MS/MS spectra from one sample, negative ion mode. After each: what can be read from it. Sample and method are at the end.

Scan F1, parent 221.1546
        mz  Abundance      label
    59.014          4  C2H3O2-
    61.078          1
   114.960          1
   219.053          1
   221.155        100 C14H21O2- (precursor)
-> The ion is C14H21O2-. Energy setting: 27.5.

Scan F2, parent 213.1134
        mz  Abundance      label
   113.024         67  C5H5O3-
   169.123        100 C10H17O2- (loss of CO2)
   213.113         37 C11H17O4- (precursor)
-> C11H17O4-; most likely C11H18O4 as [M-H]-. No structure assigned. Energy setting: 27.5.
Candidates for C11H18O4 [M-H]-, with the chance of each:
- 16% Phaseolinic acid, CCCCCC1OC(=O)C(C)C1C(=O)O
- 84% something else

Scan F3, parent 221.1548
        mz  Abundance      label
    59.014          1  C2H3O2-
    97.066          1   C6H9O-
   119.050          1   C8H7O-
   191.144         13 C13H19O- (loss of CH2O)
   193.159          1 C13H21O- (loss of CO)
   205.124          1 C13H17O2- (loss of CH4)
   219.139          1
   221.155        100 C14H21O2- (precursor)
-> The ion is C14H21O2-. Energy setting: 27.5.

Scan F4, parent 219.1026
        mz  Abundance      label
    93.035         72   C6H5O-
   136.017          5
   137.024        100 C7H5O3- (loss of C6H10)
   219.103         62 C13H15O3- (precursor)
-> C13H15O3-; most likely C13H16O3 as [M-H]-. No structure assigned. Energy setting: 27.5.
Candidates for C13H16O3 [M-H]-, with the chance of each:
- 42% 3-Hexenyl salicylate, CCC=CCCOC(=O)c1ccccc1O
- 4% [(E)-3-methylpent-3-enyl] 2-hydroxybenzoate, CC=C(C)CCOC(=O)c1ccccc1O
- 54% something else

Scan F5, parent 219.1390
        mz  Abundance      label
   111.045          3  C6H7O2-
   161.097          3 C11H13O- (loss of C3H6O)
   163.076          3 C10H11O2- (loss of C4H8)
   175.076          1 C11H11O2- (loss of C3H8)
   191.013          2
   199.002          1
   201.128         11 C14H17O- (loss of H2O)
   203.108          3 C13H15O2- (loss of CH4)
   204.116         28 C13H16O2-•
   219.139        100 C14H19O2- (precursor)
-> C14H19O2-; most likely C14H20O2 as [M-H]-. No structure assigned. Energy setting: 27.5.
Candidates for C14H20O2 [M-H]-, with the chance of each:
- 18% CC1=C2C(CC1=O)CC1(O)CCC(C)(C)C21
- 6% CC1(C)CCC=CC2=C(O)C(=O)CCC21C
- 5% CC1=CC(=O)C2(C)CC(C)=C(C)CC2C1O
- 71% something else

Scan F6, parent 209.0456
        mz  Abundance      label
   123.045         14 C7H7O2- (loss of C3H2O3)
   162.033          4
   163.040         17 C9H7O3- (loss of CH2O2)
   191.035        100 C10H7O4- (loss of H2O)
   209.046         90 C10H9O5- (precursor)
-> The ion is C10H9O5-. Energy setting: 27.5.

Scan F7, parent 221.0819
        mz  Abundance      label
   109.029         25  C6H5O2-
   123.045         86 C7H7O2- (loss of C5H6O2)
   145.029          7 C9H5O2- (loss of C3H8O2)
   150.032         10 C8H6O3-•
   151.040         13 C8H7O3- (loss of C4H6O)
   163.040          7 C9H7O3- (loss of C3H6O)
   177.020          7 C9H5O4- (loss of C3H8)
   177.056         17 C10H9O3- (loss of C2H4O)
   203.071         11 C12H11O3- (loss of H2O)
   221.082        100 C12H13O4- (precursor)
-> C12H13O4-; most likely C12H14O4 as [M-H]-. No structure assigned. Energy setting: 27.5.
Candidates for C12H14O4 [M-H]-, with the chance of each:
- 13% CC(=O)CCC(=O)Cc1ccc(O)c(O)c1 (in silico)
- 87% something else

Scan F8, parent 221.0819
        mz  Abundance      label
    97.029          5  C5H5O2-
   109.029         21  C6H5O2-
   122.038          9
   123.045        100 C7H7O2- (loss of C5H6O2)
   145.030          4 C9H5O2- (loss of C3H8O2)
   150.032          8
   151.040         13 C8H7O3- (loss of C4H6O)
   163.040          8 C9H7O3- (loss of C3H6O)
   203.071          6 C12H11O3- (loss of H2O)
   221.082         98 C12H13O4- (precursor)
-> C12H13O4-; most likely C12H14O4 as [M-H]-. No structure assigned. Energy setting: 27.5.
Candidates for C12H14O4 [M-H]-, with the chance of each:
- 13% CC(=O)CCC(=O)Cc1ccc(O)c(O)c1 (in silico)
- 87% something else

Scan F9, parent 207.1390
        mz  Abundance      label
    81.035          4   C5H5O-
    97.066          5   C6H9O-
   107.050          7   C7H7O-
   109.066          9 C7H9O- (loss of C6H10O)
   119.050          5 C8H7O- (loss of C5H12O)
   151.113         35 C10H15O- (loss of C3H4O)
   163.040          6
   163.113          4 C11H15O- (loss of C2H4O)
   205.124          6
   207.139        100 C13H19O2- (precursor)
-> The ion is C13H19O2-. Energy setting: 27.5.

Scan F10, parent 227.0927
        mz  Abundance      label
   139.076          9 C8H11O2- (loss of C3H4O3)
   139.113          7 C9H15O- (loss of C2O4)
   183.030          4 C8H7O5- (loss of C3H8)
   183.103        100 C10H15O3- (loss of CO2)
   227.092         44 C11H15O5- (precursor)
-> C11H15O5-; most likely C11H16O5 as [M-H]-. No structure assigned. Energy setting: 27.5.

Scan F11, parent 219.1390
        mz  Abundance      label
    69.034          6   C4H5O-
    97.029         12  C5H5O2-
   109.066          4   C7H9O-
   137.061          6 C8H9O2- (loss of C6H10)
   175.113         14 C12H15O- (loss of C2H4O)
   189.129         19 C13H17O- (loss of CH2O)
   191.144          4 C13H19O- (loss of CO)
   201.128          5 C14H17O- (loss of H2O)
   203.109          9 C13H15O2- (loss of CH4)
   219.139        100 C14H19O2- (precursor)
-> C14H19O2-; most likely C14H20O2 as [M-H]-. No structure assigned. Energy setting: 27.5.
Candidates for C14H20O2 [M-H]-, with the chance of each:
- 10% C=C1C(C)CCC2(C)C=C(C=O)C(O)CC12
- 6% C=C(C(=O)O)C1CC=C2CCCCC2(C)C1
- 4% Oblongolide, CC1CCC2C(C=CC3COC(=O)C32C)C1
- 80% something else

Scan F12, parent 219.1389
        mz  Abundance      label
    57.034         10   C3H5O-
   135.045         16 C8H7O2- (loss of C6H12)
   135.082         11 C9H11O- (loss of C5H8O)
   160.089         23 C11H12O-•
   161.097         11 C11H13O- (loss of C3H6O)
   177.128         23 C12H17O- (loss of C2H2O)
   189.129         82 C13H17O- (loss of CH2O)
   201.128         27 C14H17O- (loss of H2O)
   204.116         20 C13H16O2-•
   219.139        100 C14H19O2- (precursor)
-> C14H19O2-; most likely C14H20O2 as [M-H]-. No structure assigned. Energy setting: 27.5.

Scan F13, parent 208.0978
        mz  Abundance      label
    72.993        100   C2HO3-
   119.050          5 C8H7O- (loss of C3H7NO2)
   162.093          8 C10H12NO- (loss of CH2O2)
   190.087         36 C11H12NO2- (loss of H2O)
   208.098         61 C11H14NO3- (precursor)
-> The ion is C11H14NO3-. Energy setting: 27.5.

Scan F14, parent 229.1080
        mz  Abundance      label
    57.035          4   C3H5O-
    59.014          6  C2H3O2-
    69.034          4   C4H5O-
   113.025         71  C5H5O3-
   139.113          5 C9H15O- (loss of C2H2O4)
   141.093          7 C8H13O2- (loss of C3H4O3)
   167.072          6 C9H11O3- (loss of C2H6O2)
   167.108          4 C10H15O2- (loss of CH2O3)
   185.119         73 C10H17O3- (loss of CO2)
   229.108        100 C11H17O5- (precursor)
-> C11H17O5-; most likely C11H18O5 as [M-H]-. No structure assigned. Energy setting: 27.5.

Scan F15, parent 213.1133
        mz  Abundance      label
   151.113         13 C10H15O- (loss of CH2O3)
   169.123        100 C10H17O2- (loss of CO2)
   213.113         17 C11H17O4- (precursor)
-> C11H17O4-; most likely C11H18O4 as [M-H]-. No structure assigned. Energy setting: 27.5.

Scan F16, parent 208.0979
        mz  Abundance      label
    72.993        100   C2HO3-
   162.092          7 C10H12NO- (loss of CH2O2)
   190.087         31 C11H12NO2- (loss of H2O)
   208.098         54 C11H14NO3- (precursor)
-> The ion is C11H14NO3-. Energy setting: 27.5.

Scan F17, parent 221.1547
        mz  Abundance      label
    59.014          5  C2H3O2-
    71.014         81  C3H3O2-
   185.133          9 C14H17- (loss of 2 H2O)
   221.155        100 C14H21O2- (precursor)
-> The ion is C14H21O2-. Energy setting: 27.5.

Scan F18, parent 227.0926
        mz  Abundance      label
    72.993        100   C2HO3-
    75.009          6  C2H3O3-
   152.084          5
   153.092          5 C9H13O2- (loss of C2H2O3)
   165.092          5 C10H13O2- (loss of CH2O3)
   227.093         42 C11H15O5- (precursor)
-> C11H15O5-; most likely C11H16O5 as [M-H]-. No structure assigned. Energy setting: 27.5.
Candidates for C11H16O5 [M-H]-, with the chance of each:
- 15% CC1=CC(=O)CC(C)(C)C1(O)C(O)C(=O)O (in silico)
- 85% something else

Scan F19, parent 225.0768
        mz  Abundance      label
    57.035         26   C3H5O-
    83.050         13   C5H7O-
   109.030         29  C6H5O2-
   111.045          9  C6H7O2-
   137.097         96 C9H13O- (loss of C2O4)
   139.077         13 C8H11O2- (loss of C3H2O3)
   153.019        100 C7H5O4- (loss of C4H8O)
   181.051          5 C9H9O4- (loss of C2H4O)
   181.087         54 C10H13O3- (loss of CO2)
   225.077         10 C11H13O5- (precursor)
-> The ion is C11H13O5-. Energy setting: 27.5.

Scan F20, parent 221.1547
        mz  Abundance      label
    69.035          5   C4H5O-
    97.030          7  C5H5O2-
   161.097          1 C11H13O- (loss of C3H8O)
   177.129         14 C12H17O- (loss of C2H4O)
   191.144         18 C13H19O- (loss of CH2O)
   193.160          5 C13H21O- (loss of CO)
   203.144          8 C14H19O- (loss of H2O)
   205.123         10 C13H17O2- (loss of CH4)
   206.131          1
   221.155        100 C14H21O2- (precursor)
-> The ion is C14H21O2-. Energy setting: 27.5.

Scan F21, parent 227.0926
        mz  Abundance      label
    57.035         28   C3H5O-
    71.050          6   C4H7O-
   139.113        100 C9H15O- (loss of C2O4)
   165.019         12 C8H5O4- (loss of C3H10O)
   183.103         29 C10H15O3- (loss of CO2)
   209.009          8
   227.092         13 C11H15O5- (precursor)
-> C11H15O5-; most likely C11H16O5 as [M-H]-. No structure assigned. Energy setting: 27.5.

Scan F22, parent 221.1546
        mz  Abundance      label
    69.035          5   C4H5O-
    84.022          1
    97.030          7  C5H5O2-
   177.129         11 C12H17O- (loss of C2H4O)
   191.145         17 C13H19O- (loss of CH2O)
   193.160          5 C13H21O- (loss of CO)
   203.145          7 C14H19O- (loss of H2O)
   205.124          7 C13H17O2- (loss of CH4)
   206.131          2 C13H18O2-•
   221.155        100 C14H21O2- (precursor)
-> The ion is C14H21O2-. Energy setting: 27.5.

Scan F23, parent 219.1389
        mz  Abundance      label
   135.082         11 C9H11O- (loss of C5H8O)
   137.097         11 C9H13O- (loss of C5H6O)
   160.089         18 C11H12O-•
   161.097         10 C11H13O- (loss of C3H6O)
   163.077         10 C10H11O2- (loss of C4H8)
   177.128         22 C12H17O- (loss of C2H2O)
   189.129         77 C13H17O- (loss of CH2O)
   201.129         31 C14H17O- (loss of H2O)
   204.115         22 C13H16O2-•
   219.139        100 C14H19O2- (precursor)
-> C14H19O2-; most likely C14H20O2 as [M-H]-. No structure assigned. Energy setting: 27.5.

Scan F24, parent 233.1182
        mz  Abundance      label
    59.014          6  C2H3O2-
   147.118          5 C11H15- (loss of C3H2O3)
   173.097         24 C12H13O- (loss of C2H4O2)
   174.105         28 C12H14O-•
   187.114          6 C13H15O- (loss of CH2O2)
   189.129        100 C13H17O- (loss of CO2)
   233.118         36 C14H17O3- (precursor)
-> The ion is C14H17O3-. Energy setting: 27.5.

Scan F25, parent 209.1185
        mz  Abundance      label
    91.055         14    C7H7-
    95.050         50   C6H7O-
    97.066          9   C6H9O-
   121.030         52 C7H5O2- (loss of C5H12O)
   147.118         33 C11H15- (loss of CH2O3)
   165.128        100 C11H17O- (loss of CO2)
   209.118         51 C12H17O3- (precursor)
-> The ion is C12H17O3-. Energy setting: 27.5.

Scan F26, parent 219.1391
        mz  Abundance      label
    83.051          2   C5H7O-
    97.066         10   C6H9O-
    99.082          2  C6H11O-
   119.050          4   C8H7O-
   121.066         38 C8H9O- (loss of C6H10O)
   137.097          2 C9H13O- (loss of C5H6O)
   185.098          2 C13H13O- (loss of CH6O)
   219.139        100 C14H19O2- (precursor)
-> The ion is C14H19O2-. Energy setting: 27.5.

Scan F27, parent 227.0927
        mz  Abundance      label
    59.014         40  C2H3O2-
   122.037          6 C7H6O2-•
   135.081          6 C9H11O- (loss of C2H4O4)
   137.061         22 C8H9O2- (loss of C3H6O3)
   153.092          5 C9H13O2- (loss of C2H2O3)
   164.048          7 C9H8O3-•
   165.092         24 C10H13O2- (loss of CH2O3)
   179.071         11 C10H11O3- (loss of CH4O2)
   197.082          8 C10H13O4- (loss of CH2O)
   227.093        100 C11H15O5- (precursor)
-> C11H15O5-; most likely C11H16O5 as [M-H]-. No structure assigned. Energy setting: 27.5.

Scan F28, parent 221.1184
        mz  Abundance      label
    59.014          4  C2H3O2-
    92.027          9  C6H4O-•
    93.034         18   C6H5O-
    95.014          3  C5H3O2-
   108.022          3 C6H4O2-•
   136.017         25 C7H4O3-•
   137.024         22 C7H5O3- (loss of C6H12)
   221.118        100 C13H17O3- (precursor)
-> The ion is C13H17O3-. Class: Benzene and substituted derivatives. Energy setting: 27.5.

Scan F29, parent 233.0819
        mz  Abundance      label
    59.014         23  C2H3O2-
   123.082         21
   147.082         22 C10H11O- (loss of C3H2O3)
   149.061         21 C9H9O2- (loss of C4H4O2)
   161.025         12 C9H5O3- (loss of C4H8O)
   165.092         22
   173.061         20 C11H9O2- (loss of C2H4O2)
   191.071         30 C11H11O3- (loss of C2H2O)
   215.072         67 C13H11O3- (loss of H2O)
   233.082        100 C13H13O4- (precursor)
-> The ion is C13H13O4-. Energy setting: 27.5.

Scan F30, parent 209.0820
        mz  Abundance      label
    57.035         99   C3H5O-
   121.030         15 C7H5O2- (loss of C4H8O2)
   123.045          4 C7H7O2- (loss of C4H6O2)
   133.066         11 C9H9O- (loss of C2H4O3)
   135.045          5 C8H7O2- (loss of C3H6O2)
   150.069         31 C9H10O2-•
   153.056          5 C8H9O3- (loss of C3H4O)
   165.092          8 C10H13O2- (loss of CO2)
   209.082        100 C11H13O4- (precursor)
-> C11H13O4-; most likely C11H14O4 as [M-H]-. No structure assigned. Energy setting: 27.5.

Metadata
Species named by the depositors: Taxus wallichiana var. chinensis
MS platform: Q Exactive
Title: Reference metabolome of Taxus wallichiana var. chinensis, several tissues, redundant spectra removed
